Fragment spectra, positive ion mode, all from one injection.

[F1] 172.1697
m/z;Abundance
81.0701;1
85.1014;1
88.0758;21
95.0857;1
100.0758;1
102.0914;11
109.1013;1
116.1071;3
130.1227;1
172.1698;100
Level 3: C10H21NO | [M+H]+ | C(CCC)CNC(=O)CCCC or isomer. It comes off at 9.0 min.
Peak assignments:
- m/z 172.1698 precursor
- m/z 130.1227 C7H16NO+ (loss of C3H6)
- m/z 116.1071 C6H14NO+ (loss of C4H8)
- m/z 109.1013 C8H13+ (loss of C2H9NO)
- m/z 102.0914 C5H12NO+ (loss of C5H10)
- m/z 100.0758 C5H10NO+ (loss of C5H12)
- m/z 95.0857 C7H11+ (loss of C3H11NO)
- m/z 88.0758 C4H10NO+ (loss of C6H12)
- m/z 85.1014 C6H13+ (loss of C4H9NO)
- m/z 81.0701 C6H9+ (loss of C4H13NO)

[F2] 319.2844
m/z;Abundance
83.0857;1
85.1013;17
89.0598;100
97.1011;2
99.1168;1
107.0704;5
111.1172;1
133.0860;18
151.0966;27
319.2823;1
[M+H]+, C18H38O4, CCCCCCCCCCCCOCCOCCOCCO, Triethylene Glycol Monododecyl Ether [level 2] Chain isomers are possible. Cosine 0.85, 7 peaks. It comes off at 10.9 min.
Peak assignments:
- m/z 319.2823 precursor
- m/z 151.0966 C6H15O4+ (loss of C12H24)
- m/z 107.0704 C4H11O3+
- m/z 99.1168 C7H15+
- m/z 97.1011 C7H13+
- m/z 85.1013 C6H13+

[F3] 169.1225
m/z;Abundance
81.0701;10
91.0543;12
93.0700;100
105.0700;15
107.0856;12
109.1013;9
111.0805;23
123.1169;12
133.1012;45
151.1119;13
[M+H]+ of C10H16O2. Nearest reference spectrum Geranic acid, CC(C)=CCCC(C)=CC(=O)O; the fit is partial, so an isomer is as likely. Compound class: Prenol lipids. It comes off at 7.9 min.
Peak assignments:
- m/z 151.1119 C10H15O+ (loss of H2O)
- m/z 133.1012 C10H13+ (loss of 2 H2O)
- m/z 123.1169 C9H15+ (loss of CH2O2)
- m/z 111.0805 C7H11O+ (loss of C3H6O)
- m/z 109.1013 C8H13+ (loss of C2H4O2)
- m/z 107.0856 C8H11+ (loss of C2H6O2)
- m/z 105.0700 C8H9+ (loss of C2H8O2)
- m/z 93.0700 C7H9+ (loss of C3H8O2)
- m/z 91.0543 C7H7+ (loss of C3H10O2)
- m/z 81.0701 C6H9+ (loss of C4H8O2)

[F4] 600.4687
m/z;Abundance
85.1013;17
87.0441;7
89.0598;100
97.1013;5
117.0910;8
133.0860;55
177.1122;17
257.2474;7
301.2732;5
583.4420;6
[M+NH4]+, C30H62O10, CCCCCCCCCCCCOCCOCCOCCOCCOCCOCCOCCOCCOCCO, Polidocanol [level 2] Chain, branch and double-bond positions are not determined. (Organooxygen compounds). It comes off at 10.8 min.
Peak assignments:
- m/z 583.4420 C30H63O10+ (loss of NH3)
- m/z 301.2732 C18H37O3+
- m/z 257.2474 C16H33O2+
- m/z 177.1122 C8H17O4+
- m/z 133.0860 C6H13O3+
- m/z 117.0910 C6H13O2+
- m/z 97.1013 C7H13+
- m/z 89.0598 C4H9O2+
- m/z 87.0441 C4H7O2+
- m/z 85.1013 C6H13+

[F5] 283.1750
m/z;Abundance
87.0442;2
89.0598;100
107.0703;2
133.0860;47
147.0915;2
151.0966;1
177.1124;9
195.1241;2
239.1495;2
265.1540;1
[M+H]+ of Hexaethylene glycol (C12H26O7); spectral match. OCCOCCOCCOCCOCCOCCO. Belongs to Organic oxygen compounds / Organooxygen compounds. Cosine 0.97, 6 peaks. It comes off at 2.9 min.
Peak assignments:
- m/z 239.1495 C10H23O6+ (loss of C2H4O)
- m/z 177.1124 C8H17O4+ (piece *CCOCCOCCOCCO)
- m/z 151.0966 C6H15O4+ (piece *OCCOCCOCCO)
- m/z 133.0860 C6H13O3+ (piece *CCOCCOCCO)
- m/z 89.0598 C4H9O2+ (piece *CCOCCO)
- m/z 87.0442 C4H7O2+ (loss of C8H20O5)

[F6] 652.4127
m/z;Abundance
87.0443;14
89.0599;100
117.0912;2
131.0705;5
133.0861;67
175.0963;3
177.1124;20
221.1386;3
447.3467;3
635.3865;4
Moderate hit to HO-PEG14-OH, OCCOCCOCCOCCOCCOCCOCCOCCOCCOCCOCCOCCOCCOCCO; C28H58O15 as [M+NH4]+. The formula is firmer than the structure. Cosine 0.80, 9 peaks. It comes off at 4.7 min.
Peak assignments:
- m/z 635.3865 C28H59O15+ (loss of NH3)
- m/z 221.1386 C10H21O5+
- m/z 177.1124 C8H17O4+
- m/z 175.0963 C8H15O4+
- m/z 133.0861 C6H13O3+
- m/z 131.0705 C6H11O3+
- m/z 117.0912 C6H13O2+
- m/z 89.0599 C4H9O2+
- m/z 87.0443 C4H7O2+

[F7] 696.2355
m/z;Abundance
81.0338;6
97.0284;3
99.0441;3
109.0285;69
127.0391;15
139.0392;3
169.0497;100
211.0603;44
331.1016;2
C28H38O19, seen as [M+NH4]+. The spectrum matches Sucrose octaacetate, CC(=O)OCC1OC(OC2(COC(C)=O)OC(COC(C)=O)C(OC(C)=O)C2OC(C)=O)C(OC(C)=O)C(OC(C)=O)C1OC(C)=O (MSI level 2). No standard was run, so an isomer is possible. Class: Organooxygen compounds. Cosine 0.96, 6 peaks. It comes off at 8.8 min.
Peak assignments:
- m/z 331.1016 C14H19O9+
- m/z 211.0603 C10H11O5+
- m/z 169.0497 C8H9O4+
- m/z 139.0392 C7H7O3+
- m/z 127.0391 C6H7O3+
- m/z 109.0285 C6H5O2+

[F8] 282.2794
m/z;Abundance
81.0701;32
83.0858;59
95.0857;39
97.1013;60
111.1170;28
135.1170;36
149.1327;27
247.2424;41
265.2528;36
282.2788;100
FA 18:1 amide, C18H35NO, [M+H]+ (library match). Compound class: fatty acid amide. It comes off at 11.7 min.
Peak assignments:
- m/z 282.2788 precursor
- m/z 265.2528 C18H33O+ (loss of NH3)
- m/z 247.2424 C18H31+ (loss of H2O + NH3)
- m/z 149.1327 C11H17+ (loss of C7H19NO)
- m/z 135.1170 C10H15+ (loss of C8H21NO)
- m/z 111.1170 C8H15+ (loss of C10H21NO)
- m/z 97.1013 C7H13+ (loss of C11H23NO)
- m/z 95.0857 C7H11+ (loss of C11H25NO)
- m/z 83.0858 C6H11+ (loss of C12H25NO)
- m/z 81.0701 C6H9+

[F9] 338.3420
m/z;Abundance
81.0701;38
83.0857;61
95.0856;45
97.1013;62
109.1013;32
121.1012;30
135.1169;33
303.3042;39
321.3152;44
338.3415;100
FA 22:1 amide, C22H43NO, [M+H]+ (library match). Compound class: fatty acid amide. It comes off at 12.4 min.
Peak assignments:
- m/z 338.3415 precursor
- m/z 321.3152 C22H41O+ (loss of NH3)
- m/z 303.3042 C22H39+ (loss of H2O + NH3)
- m/z 135.1169 C10H15+
- m/z 121.1012 C9H13+
- m/z 109.1013 C8H13+
- m/z 97.1013 C7H13+
- m/z 95.0856 C7H11+
- m/z 83.0857 C6H11+
- m/z 81.0701 C6H9+

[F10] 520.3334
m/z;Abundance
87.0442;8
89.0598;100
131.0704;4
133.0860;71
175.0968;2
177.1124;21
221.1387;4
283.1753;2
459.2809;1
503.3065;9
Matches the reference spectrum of undecaethylene glycol. Formula C22H46O12, ion [M+NH4]+, structure C(CO)OCCOCCOCCOCCOCCOCCOCCOCCOCCOCCO. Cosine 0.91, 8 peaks. It comes off at 4.3 min.
Peak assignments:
- m/z 503.3065 C22H47O12+ (loss of NH3)
- m/z 221.1387 C10H21O5+ (piece *CCOCCOCCOCCOCCO)
- m/z 177.1124 C8H17O4+ (piece *CCOCCOCCOCCO)
- m/z 175.0968 C8H15O4+
- m/z 133.0860 C6H13O3+ (piece *CCOCCOCCO)
- m/z 131.0704 C6H11O3+
- m/z 89.0598 C4H9O2+ (piece *CCOCCO)
- m/z 87.0442 C4H7O2+

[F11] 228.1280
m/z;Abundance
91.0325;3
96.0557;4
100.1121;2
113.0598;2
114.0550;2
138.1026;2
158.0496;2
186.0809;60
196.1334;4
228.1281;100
Ametryn, C9H17N5S, [M+H]+, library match (level 2). SMILES CCNc1nc(NC(C)C)nc(SC)n1. Compound class: Triazines. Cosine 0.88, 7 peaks. It comes off at 6.3 min.
Peak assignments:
- m/z 228.1281 precursor
- m/z 186.0809 C6H12N5S+ (loss of C3H6)
- m/z 138.1026 C7H12N3+ (loss of C2H6N2S)
- m/z 96.0557 C4H6N3+ (loss of C5H12N2S)
- m/z 91.0325 C2H7N2S+ (loss of C7H11N3)

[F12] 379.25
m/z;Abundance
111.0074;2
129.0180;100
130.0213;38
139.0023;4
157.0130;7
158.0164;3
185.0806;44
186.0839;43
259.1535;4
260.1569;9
No annotation. It comes off at 10.5 min.

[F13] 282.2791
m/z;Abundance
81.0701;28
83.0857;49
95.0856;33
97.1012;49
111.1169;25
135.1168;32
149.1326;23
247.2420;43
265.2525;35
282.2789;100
C18H35NO, seen as [M+H]+: FA 18:1 amide. Belongs to fatty acid amide. It comes off at 11.2 min.
Peak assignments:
- m/z 282.2789 precursor
- m/z 265.2525 C18H33O+ (loss of NH3)
- m/z 247.2420 C18H31+ (loss of H2O + NH3)
- m/z 149.1326 C11H17+ (loss of C7H19NO)
- m/z 135.1168 C10H15+ (loss of C8H21NO)
- m/z 111.1169 C8H15+ (loss of C10H21NO)
- m/z 97.1012 C7H13+ (loss of C11H23NO)
- m/z 95.0856 C7H11+ (loss of C11H25NO)
- m/z 83.0857 C6H11+ (loss of C12H25NO)
- m/z 81.0701 C6H9+

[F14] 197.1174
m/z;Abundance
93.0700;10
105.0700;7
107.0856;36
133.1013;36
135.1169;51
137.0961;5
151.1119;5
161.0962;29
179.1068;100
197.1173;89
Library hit: Loliolide; C11H16O3; [M+H]+; CC1(C)CC(O)CC2(C)OC(=O)C=C12. It comes off at 4.9 min.
Peak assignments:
- m/z 197.1173 precursor
- m/z 179.1068 C11H15O2+ (loss of H2O)
- m/z 161.0962 C11H13O+ (loss of 2 H2O)
- m/z 151.1119 C10H15O+ (loss of CH2O2)
- m/z 137.0961 C9H13O+ (loss of C2H4O2)
- m/z 135.1169 C10H15+ (loss of CH2O3)
- m/z 133.1013 C10H13+ (loss of CH2O2 + H2O)
- m/z 107.0856 C8H11+ (loss of C3H6O3)
- m/z 105.0700 C8H9+ (loss of C3H8O3)
- m/z 93.0700 C7H9+ (loss of C4H8O3)

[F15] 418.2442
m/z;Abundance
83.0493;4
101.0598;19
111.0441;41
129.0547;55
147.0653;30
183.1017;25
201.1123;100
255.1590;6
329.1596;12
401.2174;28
Formula C20H32O8, ion [M+NH4]+. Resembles (AA-BD)2 cylic (O=C1CCCCC(=O)OCCCCOC(=O)CCCCC(=O)OCCCCO1) but not peak for peak; possibly an isomer. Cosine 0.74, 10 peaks. It comes off at 9.5 min.
Peak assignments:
- m/z 401.2174 C20H33O8+ (loss of NH3)
- m/z 255.1590 C14H23O4+ (loss of C6H13NO4)
- m/z 201.1123 C10H17O4+
- m/z 183.1017 C10H15O3+
- m/z 147.0653 C6H11O4+
- m/z 129.0547 C6H9O3+
- m/z 111.0441 C6H7O2+
- m/z 101.0598 C5H9O2+
- m/z 83.0493 C5H7O+

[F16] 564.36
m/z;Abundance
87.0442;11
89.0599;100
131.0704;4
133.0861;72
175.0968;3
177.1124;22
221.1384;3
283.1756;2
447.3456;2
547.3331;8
dodecaethylene glycol, C24H50O13, [M+NH4]+, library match (level 2). SMILES OCCOCCOCCOCCOCCOCCOCCOCCOCCOCCOCCOCCO. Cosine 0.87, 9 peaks. It comes off at 4.4 min.
Peak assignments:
- m/z 547.3331 C24H51O13+ (loss of NH3)
- m/z 221.1384 C10H21O5+ (piece *CCOCCOCCOCCOCCO)
- m/z 177.1124 C8H17O4+ (piece *CCOCCOCCOCCO)
- m/z 175.0968 C8H15O4+
- m/z 133.0861 C6H13O3+ (piece *CCOCCOCCO)
- m/z 131.0704 C6H11O3+
- m/z 89.0599 C4H9O2+ (piece *CCOCCO)
- m/z 87.0442 C4H7O2+

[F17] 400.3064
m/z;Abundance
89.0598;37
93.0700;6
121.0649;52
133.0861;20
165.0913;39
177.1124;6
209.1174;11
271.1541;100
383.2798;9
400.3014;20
Tentative: misoprostol (C22H38O5, [M+NH4]+), CCCCC(C)(O)CC=CC1C(O)CC(=O)C1CCCCCCC(=O)OC, or a close isomer. Ambiguous: Unoprostone (CCCCCCCC(=O)CCC1C(O)CC(O)C1CC=CCCCC(=O)O) fits too. Belongs to Lipids and lipid-like molecules / Fatty Acyls. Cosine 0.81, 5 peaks. It comes off at 10.4 min.
Peak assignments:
- m/z 400.3014 precursor
- m/z 271.1541 C14H23O5+ (loss of C8H19N)
- m/z 165.0913 C10H13O2+
- m/z 121.0649 C8H9O+

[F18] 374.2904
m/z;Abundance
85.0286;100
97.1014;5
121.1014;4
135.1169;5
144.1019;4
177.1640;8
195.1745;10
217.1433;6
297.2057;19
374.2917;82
Fragments are those of a acylcarnitine. Mass fits CAR 13:0;O, C20H39NO5, as [M+H]+. It comes off at 6.9 min.
Peak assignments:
- m/z 374.2917 precursor
- m/z 297.2057 C17H29O4+ (loss of C3H11NO)
- m/z 217.1433 C11H21O4+ (loss of C9H19NO)
- m/z 195.1745 C13H23O+ (loss of C7H17NO4)
- m/z 177.1640 C13H21+ (loss of C7H19NO5)
- m/z 135.1169 C10H15+
- m/z 97.1014 C7H13+
- m/z 85.0286 C4H5O2+

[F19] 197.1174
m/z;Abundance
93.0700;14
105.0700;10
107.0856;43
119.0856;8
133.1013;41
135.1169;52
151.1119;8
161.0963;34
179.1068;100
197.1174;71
C11H16O3, seen as [M+H]+. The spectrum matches Loliolide, C1(=O)C=C2C(C)(C)CC(O)CC2(C)O1 (MSI level 2). (Organoheterocyclic compounds > Benzofurans). It comes off at 4.5 min.
Peak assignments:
- m/z 197.1174 precursor
- m/z 179.1068 C11H15O2+ (loss of H2O)
- m/z 161.0963 C11H13O+ (loss of 2 H2O)
- m/z 151.1119 C10H15O+ (loss of CH2O2)
- m/z 135.1169 C10H15+ (loss of CH2O3)
- m/z 133.1013 C10H13+ (loss of CH2O2 + H2O)
- m/z 119.0856 C9H11+ (loss of C2H6O3)
- m/z 107.0856 C8H11+ (loss of C3H6O3)
- m/z 105.0700 C8H9+ (loss of C3H8O3)
- m/z 93.0700 C7H9+ (loss of C4H8O3)

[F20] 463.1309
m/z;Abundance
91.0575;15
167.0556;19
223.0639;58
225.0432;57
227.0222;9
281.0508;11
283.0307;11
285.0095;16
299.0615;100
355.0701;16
C23H25F3N2O5S, [M+H-2H2O]+, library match (level 2). SMILES CC1CN(c2ccc(OC(F)(F)F)cc2)CC(C)N1S(=O)(=O)c1cccc2c1CC(C(=O)O)C2. It comes off at 10.9 min.
Peak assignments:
- m/z 355.0701 C19H10F3N2O2+ (loss of C4H12OS)
- m/z 299.0615 C16H13NO3S+•
- m/z 281.0508 C16H11NO2S+•
- m/z 91.0575 C4H11S+

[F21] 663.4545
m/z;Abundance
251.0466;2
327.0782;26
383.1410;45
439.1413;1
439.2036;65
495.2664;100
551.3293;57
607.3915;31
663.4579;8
Level 2: Tris(2,4-di-tert-butylphenyl)phosphate | C42H63O4P | [M+H]+ | CC(C)(C)c1ccc(OP(=O)(Oc2ccc(C(C)(C)C)cc2C(C)(C)C)Oc2ccc(C(C)(C)C)cc2C(C)(C)C)c(C(C)(C)C)c1. Class: Organic phosphoric acids and derivatives. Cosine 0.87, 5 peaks. It comes off at 11.0 min.
Peak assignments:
- m/z 663.4579 precursor
- m/z 607.3915 C38H56O4P+ (loss of C4H8)
- m/z 551.3293 C34H48O4P+ (loss of C8H16)
- m/z 495.2664 C30H40O4P+ (loss of C12H24)
- m/z 439.2036 C26H32O4P+
- m/z 383.1410 C22H24O4P+

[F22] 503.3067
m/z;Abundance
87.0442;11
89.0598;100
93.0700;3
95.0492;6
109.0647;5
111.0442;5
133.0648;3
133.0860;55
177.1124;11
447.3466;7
[M+H]+ of C22H46O12. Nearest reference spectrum undecaethylene glycol, OCCOCCOCCOCCOCCOCCOCCOCCOCCOCCOCCO; the fit is partial, so an isomer is as likely. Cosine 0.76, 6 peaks. It comes off at 4.3 min.
Peak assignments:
- m/z 177.1124 C8H17O4+
- m/z 133.0860 C6H13O3+
- m/z 89.0598 C4H9O2+
- m/z 87.0442 C4H7O2+

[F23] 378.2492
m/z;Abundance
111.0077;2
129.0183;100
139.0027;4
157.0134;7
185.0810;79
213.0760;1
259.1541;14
Putatively Tributyl citrate (C18H32O7, [M+NH4]+): CCCCOC(=O)CC(O)(CC(=O)OCCCC)C(=O)OCCCC. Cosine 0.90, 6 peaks. It comes off at 10.6 min.
Peak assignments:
- m/z 259.1541 C13H23O5+ (loss of C5H13NO2)
- m/z 185.0810 C9H13O4+ (loss of C9H23NO3)
- m/z 157.0134 C6H5O5+
- m/z 129.0183 C5H5O4+
- m/z 111.0077 C5H3O3+

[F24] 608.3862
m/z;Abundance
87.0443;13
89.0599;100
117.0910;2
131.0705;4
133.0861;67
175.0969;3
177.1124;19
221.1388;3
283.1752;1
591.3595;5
[M+NH4]+ of C26H54O14. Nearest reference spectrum HO-PEG13-OH, C(COCCOCCOCCOCCOCCOCCOCCOCCO)OCCOCCOCCOCCO; the fit is partial, so an isomer is as likely. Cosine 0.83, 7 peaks. It comes off at 4.6 min.
Peak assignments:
- m/z 221.1388 C10H21O5+
- m/z 177.1124 C8H17O4+
- m/z 133.0861 C6H13O3+
- m/z 117.0910 C6H13O2+
- m/z 89.0599 C4H9O2+
- m/z 87.0443 C4H7O2+

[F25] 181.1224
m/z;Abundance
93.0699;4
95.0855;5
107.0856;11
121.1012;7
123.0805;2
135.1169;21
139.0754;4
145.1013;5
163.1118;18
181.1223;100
[M+H]+, C11H16O2, CC1(C)CCCC2(C)OC(=O)C=C12, Dihydroactinidiolide [level 2]. Compound class: Organoheterocyclic compounds > Benzofurans. It comes off at 7.8 min.
Peak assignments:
- m/z 181.1223 precursor
- m/z 163.1118 C11H15O+ (loss of H2O)
- m/z 145.1013 C11H13+ (loss of 2 H2O)
- m/z 139.0754 C8H11O2+ (loss of C3H6)
- m/z 135.1169 C10H15+ (loss of CH2O2)
- m/z 123.0805 C8H11O+ (loss of C3H6O)
- m/z 121.1012 C9H13+ (loss of C2H4O2)
- m/z 107.0856 C8H11+ (loss of C3H6O2)
- m/z 95.0855 C7H11+ (loss of C4H6O2)
- m/z 93.0699 C7H9+ (loss of C4H8O2)

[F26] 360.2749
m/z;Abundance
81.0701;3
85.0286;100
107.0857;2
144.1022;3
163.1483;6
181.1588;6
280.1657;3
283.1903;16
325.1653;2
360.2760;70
Fragments are those of a acylcarnitine. Mass fits CAR 12:0;O, C19H37NO5, as [M+H]+. It comes off at 6.5 min.
Peak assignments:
- m/z 360.2760 precursor
- m/z 283.1903 C16H27O4+ (loss of C3H11NO)
- m/z 181.1588 C12H21O+ (loss of C7H17NO4)
- m/z 163.1483 C12H19+ (loss of C7H19NO5)
- m/z 85.0286 C4H5O2+

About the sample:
Source given for the study: environmental samples
Acquired on: Q Exactive
Extract: solid-phase extraction (PPL)
Setting: coral reef, Moorea
Material: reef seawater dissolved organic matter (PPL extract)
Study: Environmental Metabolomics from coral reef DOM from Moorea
